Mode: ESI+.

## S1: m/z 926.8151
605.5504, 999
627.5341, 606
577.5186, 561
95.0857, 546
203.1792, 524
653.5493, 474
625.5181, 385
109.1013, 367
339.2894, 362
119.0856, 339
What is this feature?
Lipid: TG 56:5 (C59H104O6, [M+NH4]+). Retention time: 4276 s.
Peaks: 95.0857 = C7H11+; 109.1013 = C8H13+; 119.0856 = C9H11+; 203.1792 = C15H23+; 339.2894 = C21H39O3+; 577.5186 = C37H69O4+; 605.5504 = C39H73O4+; 625.5181 = C41H69O4+; 627.5341 = C41H71O4+; 653.5493 = C43H73O4+

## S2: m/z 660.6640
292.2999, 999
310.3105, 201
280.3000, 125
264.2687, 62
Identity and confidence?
Composition C44H86NO2+; not identified further. Retention time: 4021 s.
Peaks: 264.2687 = C18H34N+; 280.3000 = C19H38N+; 292.2999 = C20H38N+; 310.3105 = C20H40NO+

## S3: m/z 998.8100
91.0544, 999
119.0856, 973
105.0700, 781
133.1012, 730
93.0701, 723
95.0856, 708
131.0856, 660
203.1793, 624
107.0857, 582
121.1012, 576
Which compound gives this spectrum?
Formula only (level 4): ion C65H108NO6+; adduct uncertain. Retention time: 4163 s.
Peaks: 91.0544 = C7H7+; 93.0701 = C7H9+; 95.0856 = C7H11+; 105.0700 = C8H9+; 107.0857 = C8H11+; 119.0856 = C9H11+; 121.1012 = C9H13+; 131.0856 = C10H11+; 133.1012 = C10H13+; 203.1793 = C15H23+

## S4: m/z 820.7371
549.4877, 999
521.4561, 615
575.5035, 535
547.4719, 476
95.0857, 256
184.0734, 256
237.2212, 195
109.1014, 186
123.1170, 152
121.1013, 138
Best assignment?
Level 3: TG 48:2 | C51H94O6 | [M+NH4]+. Retention time: 4179 s.
Peaks: 95.0857 = C7H11+; 109.1014 = C8H13+; 121.1013 = C9H13+; 123.1170 = C9H15+; 237.2212 = C16H29O+; 521.4561 = C33H61O4+; 547.4719 = C35H63O4+; 549.4877 = C35H65O4+; 575.5035 = C37H67O4+

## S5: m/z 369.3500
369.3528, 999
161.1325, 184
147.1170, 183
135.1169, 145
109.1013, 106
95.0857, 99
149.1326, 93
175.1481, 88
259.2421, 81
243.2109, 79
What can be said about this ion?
Composition C27H45+; not identified further. Retention time: 4009 s.
Peaks: 95.0857 = C7H11+; 109.1013 = C8H13+; 135.1169 = C10H15+; 147.1170 = C11H15+; 149.1326 = C11H17+; 161.1325 = C12H17+; 175.1481 = C13H19+; 243.2109 = C18H27+; 259.2421 = C19H31+; 369.3528 = C27H45+ precursor

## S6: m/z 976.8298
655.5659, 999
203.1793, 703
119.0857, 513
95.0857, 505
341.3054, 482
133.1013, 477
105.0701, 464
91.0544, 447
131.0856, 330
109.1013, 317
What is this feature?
Lipid: TG 60:8 (C63H106O6, [M+NH4]+). Retention time: 4269 s.
Peaks: 91.0544 = C7H7+; 95.0857 = C7H11+; 105.0701 = C8H9+; 109.1013 = C8H13+; 119.0857 = C9H11+; 131.0856 = C10H11+; 133.1013 = C10H13+; 203.1793 = C15H23+; 341.3054 = C21H41O3+; 655.5659 = C43H75O4+

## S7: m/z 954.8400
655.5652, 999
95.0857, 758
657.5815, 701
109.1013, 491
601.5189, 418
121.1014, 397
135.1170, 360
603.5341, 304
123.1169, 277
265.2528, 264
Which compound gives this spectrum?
C61H108O6, seen as [M+NH4]+: TG 58:5. Retention time: 4296 s.
Peaks: 95.0857 = C7H11+; 109.1013 = C8H13+; 121.1014 = C9H13+; 123.1169 = C9H15+; 135.1170 = C10H15+; 265.2528 = C18H33O+; 601.5189 = C39H69O4+; 603.5341 = C39H71O4+; 655.5652 = C43H75O4+; 657.5815 = C43H77O4+

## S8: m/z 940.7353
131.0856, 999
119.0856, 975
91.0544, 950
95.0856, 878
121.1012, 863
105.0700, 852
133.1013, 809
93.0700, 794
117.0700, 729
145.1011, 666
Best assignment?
Ion C61H98NO6+, likely [M+NH4]+ of C61H94O6; structure open. Class: Glycerolipids. Retention time: 4063 s.
Peaks: 91.0544 = C7H7+; 93.0700 = C7H9+; 95.0856 = C7H11+; 105.0700 = C8H9+; 117.0700 = C9H9+; 119.0856 = C9H11+; 121.1012 = C9H13+; 131.0856 = C10H11+; 133.1013 = C10H13+; 145.1011 = C11H13+

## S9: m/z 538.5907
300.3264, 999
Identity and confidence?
Composition C36H76NO+; not identified further. Retention time: 4346 s.
Peaks: 300.3264 = C19H42NO+

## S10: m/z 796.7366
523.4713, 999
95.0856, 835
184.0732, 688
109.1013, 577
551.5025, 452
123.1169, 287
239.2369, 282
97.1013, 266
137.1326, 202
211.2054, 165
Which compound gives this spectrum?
[M+NH4]+ of TG 46:0, C49H94O6 (rule-based lipid annotation). Retention time: 4225 s.
Peaks: 95.0856 = C7H11+; 97.1013 = C7H13+; 109.1013 = C8H13+; 123.1169 = C9H15+; 137.1326 = C10H17+; 211.2054 = C14H27O+; 239.2369 = C16H31O+; 523.4713 = C33H63O4+; 551.5025 = C35H67O4+

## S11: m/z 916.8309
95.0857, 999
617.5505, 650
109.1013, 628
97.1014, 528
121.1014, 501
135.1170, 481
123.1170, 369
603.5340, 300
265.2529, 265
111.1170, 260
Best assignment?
triacylglycerol; TG 55:3; C58H106O6; [M+NH4]+. Retention time: 4309 s.
Peaks: 95.0857 = C7H11+; 97.1014 = C7H13+; 109.1013 = C8H13+; 111.1170 = C8H15+; 121.1014 = C9H13+; 123.1170 = C9H15+; 135.1170 = C10H15+; 265.2529 = C18H33O+; 603.5340 = C39H71O4+; 617.5505 = C40H73O4+

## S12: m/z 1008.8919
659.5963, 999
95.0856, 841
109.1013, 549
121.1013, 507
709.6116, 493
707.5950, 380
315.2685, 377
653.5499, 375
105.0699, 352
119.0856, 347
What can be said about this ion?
Lipid: TG 62:6 (C65H114O6, [M+NH4]+). Retention time: 4351 s.
Peaks: 95.0856 = C7H11+; 105.0699 = C8H9+; 109.1013 = C8H13+; 119.0856 = C9H11+; 121.1013 = C9H13+; 315.2685 = C22H35O+; 653.5499 = C43H73O4+; 659.5963 = C43H79O4+; 707.5950 = C47H79O4+; 709.6116 = C47H81O4+

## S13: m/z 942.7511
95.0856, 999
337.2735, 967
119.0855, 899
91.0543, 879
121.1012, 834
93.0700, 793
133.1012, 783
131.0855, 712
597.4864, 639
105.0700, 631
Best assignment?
Lipid: TG 58:11 (C61H96O6, [M+NH4]+). Retention time: 4088 s.
Peaks: 91.0543 = C7H7+; 93.0700 = C7H9+; 95.0856 = C7H11+; 105.0700 = C8H9+; 119.0855 = C9H11+; 121.1012 = C9H13+; 131.0855 = C10H11+; 133.1012 = C10H13+; 337.2735 = C21H37O3+; 597.4864 = C39H65O4+

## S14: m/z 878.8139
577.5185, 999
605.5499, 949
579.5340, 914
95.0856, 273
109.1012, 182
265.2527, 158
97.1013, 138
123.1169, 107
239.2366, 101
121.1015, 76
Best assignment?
Level 3: TG 52:1 | C55H104O6 | [M+NH4]+. Retention time: 4339 s.
Peaks: 95.0856 = C7H11+; 97.1013 = C7H13+; 109.1012 = C8H13+; 121.1015 = C9H13+; 123.1169 = C9H15+; 239.2366 = C16H31O+; 265.2527 = C18H33O+; 577.5185 = C37H69O4+; 579.5340 = C37H71O4+; 605.5499 = C39H73O4+

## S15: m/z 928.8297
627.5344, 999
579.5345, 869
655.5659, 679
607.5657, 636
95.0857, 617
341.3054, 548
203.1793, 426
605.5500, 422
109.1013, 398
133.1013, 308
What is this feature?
triacylglycerol; TG 56:4; C59H106O6; [M+NH4]+. Retention time: 4317 s.
Peaks: 95.0857 = C7H11+; 109.1013 = C8H13+; 133.1013 = C10H13+; 203.1793 = C15H23+; 341.3054 = C21H41O3+; 579.5345 = C37H71O4+; 605.5500 = C39H73O4+; 607.5657 = C39H75O4+; 627.5344 = C41H71O4+; 655.5659 = C43H75O4+

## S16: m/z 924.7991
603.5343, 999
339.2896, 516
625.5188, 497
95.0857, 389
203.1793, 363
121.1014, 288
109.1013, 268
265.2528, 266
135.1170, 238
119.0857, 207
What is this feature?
[M+NH4]+ of TG 56:6, C59H102O6 (rule-based lipid annotation). Only the total of carbons and double bonds is known. Retention time: 4237 s.
Peaks: 95.0857 = C7H11+; 109.1013 = C8H13+; 119.0857 = C9H11+; 121.1014 = C9H13+; 135.1170 = C10H15+; 203.1793 = C15H23+; 265.2528 = C18H33O+; 339.2896 = C21H39O3+; 603.5343 = C39H71O4+; 625.5188 = C41H69O4+

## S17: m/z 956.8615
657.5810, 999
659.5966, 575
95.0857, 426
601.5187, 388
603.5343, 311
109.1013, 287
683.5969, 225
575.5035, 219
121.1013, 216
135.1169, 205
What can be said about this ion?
triacylglycerol; TG 58:4; C61H110O6; [M+NH4]+. Retention time: 4332 s.
Peaks: 95.0857 = C7H11+; 109.1013 = C8H13+; 121.1013 = C9H13+; 135.1169 = C10H15+; 575.5035 = C37H67O4+; 601.5187 = C39H69O4+; 603.5343 = C39H71O4+; 657.5810 = C43H77O4+; 659.5966 = C43H79O4+; 683.5969 = C45H79O4+

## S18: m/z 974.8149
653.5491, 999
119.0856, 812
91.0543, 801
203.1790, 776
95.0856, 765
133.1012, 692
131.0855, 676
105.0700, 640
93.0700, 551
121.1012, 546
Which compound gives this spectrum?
Level 3: TG 60:9 | C63H104O6 | [M+NH4]+. Retention time: 4234 s.
Peaks: 91.0543 = C7H7+; 93.0700 = C7H9+; 95.0856 = C7H11+; 105.0700 = C8H9+; 119.0856 = C9H11+; 121.1012 = C9H13+; 131.0855 = C10H11+; 133.1012 = C10H13+; 203.1790 = C15H23+; 653.5491 = C43H73O4+

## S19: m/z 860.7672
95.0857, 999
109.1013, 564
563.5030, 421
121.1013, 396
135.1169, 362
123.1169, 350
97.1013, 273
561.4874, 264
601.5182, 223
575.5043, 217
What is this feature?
Lipid: TG 51:3 (C54H98O6, [M+NH4]+). Retention time: 4219 s.
Peaks: 95.0857 = C7H11+; 97.1013 = C7H13+; 109.1013 = C8H13+; 121.1013 = C9H13+; 123.1169 = C9H15+; 135.1169 = C10H15+; 561.4874 = C36H65O4+; 563.5030 = C36H67O4+; 575.5043 = C37H67O4+; 601.5182 = C39H69O4+

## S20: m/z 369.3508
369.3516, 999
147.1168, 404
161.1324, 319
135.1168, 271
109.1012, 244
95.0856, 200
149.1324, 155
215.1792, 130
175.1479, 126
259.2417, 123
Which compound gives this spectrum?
Composition C27H45+; not identified further. Retention time: 4287 s.
Peaks: 95.0856 = C7H11+; 109.1012 = C8H13+; 135.1168 = C10H15+; 147.1168 = C11H15+; 149.1324 = C11H17+; 161.1324 = C12H17+; 175.1479 = C13H19+; 215.1792 = C16H23+; 259.2417 = C19H31+; 369.3516 = C27H45+ precursor

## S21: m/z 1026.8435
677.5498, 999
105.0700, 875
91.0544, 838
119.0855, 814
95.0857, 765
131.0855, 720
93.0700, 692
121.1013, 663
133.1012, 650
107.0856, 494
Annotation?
Ion C67H112NO6+, likely [M+NH4]+ of C67H108O6; structure open. Class: Glycerolipids. Retention time: 4228 s.
Peaks: 91.0544 = C7H7+; 93.0700 = C7H9+; 95.0857 = C7H11+; 105.0700 = C8H9+; 107.0856 = C8H11+; 119.0855 = C9H11+; 121.1013 = C9H13+; 131.0855 = C10H11+; 133.1012 = C10H13+; 677.5498 = C45H73O4+

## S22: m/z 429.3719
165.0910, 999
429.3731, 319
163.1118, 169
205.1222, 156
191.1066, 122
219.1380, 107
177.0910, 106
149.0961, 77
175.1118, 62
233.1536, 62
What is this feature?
Composition C29H49O2+; not identified further. Retention time: 4185 s.
Peaks: 149.0961 = C10H13O+; 163.1118 = C11H15O+; 165.0910 = C10H13O2+; 175.1118 = C12H15O+; 177.0910 = C11H13O2+; 191.1066 = C12H15O2+; 205.1222 = C13H17O2+; 219.1380 = C14H19O2+; 233.1536 = C15H21O2+; 429.3731 = C29H49O2+ precursor

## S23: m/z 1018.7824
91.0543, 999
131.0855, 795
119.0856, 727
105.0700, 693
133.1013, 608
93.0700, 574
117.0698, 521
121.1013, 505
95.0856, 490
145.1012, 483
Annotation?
Ion C67H104NO6+, likely [M+NH4]+ of C67H100O6; structure open. Retention time: 4107 s.
Peaks: 91.0543 = C7H7+; 93.0700 = C7H9+; 95.0856 = C7H11+; 105.0700 = C8H9+; 117.0698 = C9H9+; 119.0856 = C9H11+; 121.1013 = C9H13+; 131.0855 = C10H11+; 133.1013 = C10H13+; 145.1012 = C11H13+

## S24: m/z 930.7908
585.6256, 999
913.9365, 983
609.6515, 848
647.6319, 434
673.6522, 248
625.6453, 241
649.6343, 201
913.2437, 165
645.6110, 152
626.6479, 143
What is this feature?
Unknown. Retention time: 4244 s.

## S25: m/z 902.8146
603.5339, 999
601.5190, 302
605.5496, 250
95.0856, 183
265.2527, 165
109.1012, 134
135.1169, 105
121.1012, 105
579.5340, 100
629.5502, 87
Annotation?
[M+NH4]+ of TG 54:3, C57H104O6 (rule-based lipid annotation). Retention time: 4313 s.
Peaks: 95.0856 = C7H11+; 109.1012 = C8H13+; 121.1012 = C9H13+; 135.1169 = C10H15+; 265.2527 = C18H33O+; 579.5340 = C37H71O4+; 601.5190 = C39H69O4+; 603.5339 = C39H71O4+; 605.5496 = C39H73O4+; 629.5502 = C41H73O4+

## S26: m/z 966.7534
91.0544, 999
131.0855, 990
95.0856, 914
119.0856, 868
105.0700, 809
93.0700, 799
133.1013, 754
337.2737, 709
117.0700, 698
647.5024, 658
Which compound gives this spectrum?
[M+NH4]+ of TG 60:13, C63H96O6 (rule-based lipid annotation). Retention time: 4070 s.
Peaks: 91.0544 = C7H7+; 93.0700 = C7H9+; 95.0856 = C7H11+; 105.0700 = C8H9+; 117.0700 = C9H9+; 119.0856 = C9H11+; 131.0855 = C10H11+; 133.1013 = C10H13+; 337.2737 = C21H37O3+; 647.5024 = C43H67O4+

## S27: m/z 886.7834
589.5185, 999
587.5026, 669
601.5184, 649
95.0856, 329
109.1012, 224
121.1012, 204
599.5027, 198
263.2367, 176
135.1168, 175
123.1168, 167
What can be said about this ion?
[M+NH4]+ of TG 53:4, C56H100O6 (rule-based lipid annotation). Retention time: 4224 s.
Peaks: 95.0856 = C7H11+; 109.1012 = C8H13+; 121.1012 = C9H13+; 123.1168 = C9H15+; 135.1168 = C10H15+; 263.2367 = C18H31O+; 587.5026 = C38H67O4+; 589.5185 = C38H69O4+; 599.5027 = C39H67O4+; 601.5184 = C39H69O4+

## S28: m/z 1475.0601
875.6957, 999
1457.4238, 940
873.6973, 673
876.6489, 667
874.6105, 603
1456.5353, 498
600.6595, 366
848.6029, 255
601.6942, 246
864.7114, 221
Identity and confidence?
No confident match or formula. Retention time: 4051 s.

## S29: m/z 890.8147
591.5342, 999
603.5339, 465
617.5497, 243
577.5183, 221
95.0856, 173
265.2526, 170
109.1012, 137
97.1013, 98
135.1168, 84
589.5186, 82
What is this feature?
[M+NH4]+ of TG 53:2, C56H104O6 (rule-based lipid annotation). Retention time: 4302 s.
Peaks: 95.0856 = C7H11+; 97.1013 = C7H13+; 109.1012 = C8H13+; 135.1168 = C10H15+; 265.2526 = C18H33O+; 577.5183 = C37H69O4+; 589.5186 = C38H69O4+; 591.5342 = C38H71O4+; 603.5339 = C39H71O4+; 617.5497 = C40H73O4+

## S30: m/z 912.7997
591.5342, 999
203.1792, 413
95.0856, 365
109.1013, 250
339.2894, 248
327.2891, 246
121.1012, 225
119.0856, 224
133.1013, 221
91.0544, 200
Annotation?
Lipid: TG 55:5 (C58H102O6, [M+NH4]+). Retention time: 4259 s.
Peaks: 91.0544 = C7H7+; 95.0856 = C7H11+; 109.1013 = C8H13+; 119.0856 = C9H11+; 121.1012 = C9H13+; 133.1013 = C10H13+; 203.1792 = C15H23+; 327.2891 = C20H39O3+; 339.2894 = C21H39O3+; 591.5342 = C38H71O4+

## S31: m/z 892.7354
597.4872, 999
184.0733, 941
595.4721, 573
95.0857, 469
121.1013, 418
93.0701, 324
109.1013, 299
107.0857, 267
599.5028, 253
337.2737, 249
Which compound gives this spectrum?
Level 3: TG 54:8 | C57H94O6 | [M+NH4]+. Retention time: 4080 s.
Peaks: 93.0701 = C7H9+; 95.0857 = C7H11+; 107.0857 = C8H11+; 109.1013 = C8H13+; 121.1013 = C9H13+; 337.2737 = C21H37O3+; 595.4721 = C39H63O4+; 597.4872 = C39H65O4+; 599.5028 = C39H67O4+

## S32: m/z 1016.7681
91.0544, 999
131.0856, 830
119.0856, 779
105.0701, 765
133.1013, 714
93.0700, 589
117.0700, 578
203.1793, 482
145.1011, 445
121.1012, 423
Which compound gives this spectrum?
Ion C67H102NO6+, likely [M+NH4]+ of C67H98O6; structure open. Retention time: 4079 s.
Peaks: 91.0544 = C7H7+; 93.0700 = C7H9+; 105.0701 = C8H9+; 117.0700 = C9H9+; 119.0856 = C9H11+; 121.1012 = C9H13+; 131.0856 = C10H11+; 133.1013 = C10H13+; 145.1011 = C11H13+; 203.1793 = C15H23+

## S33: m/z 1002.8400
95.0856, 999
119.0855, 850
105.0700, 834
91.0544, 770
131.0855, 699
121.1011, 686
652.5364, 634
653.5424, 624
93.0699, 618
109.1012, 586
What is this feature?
Composition C65H112NO6+; not identified further. Retention time: 4222 s.
Peaks: 91.0544 = C7H7+; 93.0699 = C7H9+; 95.0856 = C7H11+; 105.0700 = C8H9+; 109.1012 = C8H13+; 119.0855 = C9H11+; 121.1011 = C9H13+; 131.0855 = C10H11+; 653.5424 = C42H71NO4+•

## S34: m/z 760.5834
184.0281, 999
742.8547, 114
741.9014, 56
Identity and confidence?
Composition C42H83NO8P+; not identified further. Retention time: 4058 s.
Peaks: 184.0281 = C8H9O3P+•

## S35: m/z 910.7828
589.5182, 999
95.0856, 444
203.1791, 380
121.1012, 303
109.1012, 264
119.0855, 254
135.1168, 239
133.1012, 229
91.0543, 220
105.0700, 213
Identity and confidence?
triacylglycerol; TG 55:6; C58H100O6; [M+NH4]+. Retention time: 4213 s.
Peaks: 91.0543 = C7H7+; 95.0856 = C7H11+; 105.0700 = C8H9+; 109.1012 = C8H13+; 119.0855 = C9H11+; 121.1012 = C9H13+; 133.1012 = C10H13+; 135.1168 = C10H15+; 203.1791 = C15H23+; 589.5182 = C38H69O4+

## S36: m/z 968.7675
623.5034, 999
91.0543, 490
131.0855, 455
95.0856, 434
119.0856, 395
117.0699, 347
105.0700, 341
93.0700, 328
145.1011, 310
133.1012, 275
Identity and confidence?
[M+NH4]+ of TG 60:12, C63H98O6 (rule-based lipid annotation). Retention time: 4141 s.
Peaks: 91.0543 = C7H7+; 93.0700 = C7H9+; 95.0856 = C7H11+; 105.0700 = C8H9+; 117.0699 = C9H9+; 119.0856 = C9H11+; 131.0855 = C10H11+; 133.1012 = C10H13+; 145.1011 = C11H13+; 623.5034 = C41H67O4+

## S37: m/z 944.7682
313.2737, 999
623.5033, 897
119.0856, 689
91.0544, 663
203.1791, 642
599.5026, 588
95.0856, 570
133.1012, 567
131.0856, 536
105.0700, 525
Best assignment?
Lipid: TG 58:10 (C61H98O6, [M+NH4]+). Retention time: 4159 s.
Peaks: 91.0544 = C7H7+; 95.0856 = C7H11+; 105.0700 = C8H9+; 119.0856 = C9H11+; 131.0856 = C10H11+; 133.1012 = C10H13+; 203.1791 = C15H23+; 313.2737 = C19H37O3+; 599.5026 = C39H67O4+; 623.5033 = C41H67O4+

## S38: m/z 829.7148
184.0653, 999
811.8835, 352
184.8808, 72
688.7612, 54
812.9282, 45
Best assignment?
No annotation. Retention time: 4025 s.

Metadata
Sample origin: Mus musculus; MERS coronavirus
MS platform: LTQ Orbitrap Velos
Preparation in this study: MPLEx chloroform/methanol extraction of lung homogenate; lipid (organic) phase analysed by LC-MS/MS on an LTQ Orbitrap Velos, positive mode, HSS T3 column.
Run details: dose: 5x10^6 pfu; time: day 7; treatment: icMERS-CoV MA1 infection, 5x10^6 pfu; method: lipidomics LC-MS/MS positive mode, LTQ Orbitrap Velos, HSS T3; material: lung; strain: C57BL/6J-hDPP4
Data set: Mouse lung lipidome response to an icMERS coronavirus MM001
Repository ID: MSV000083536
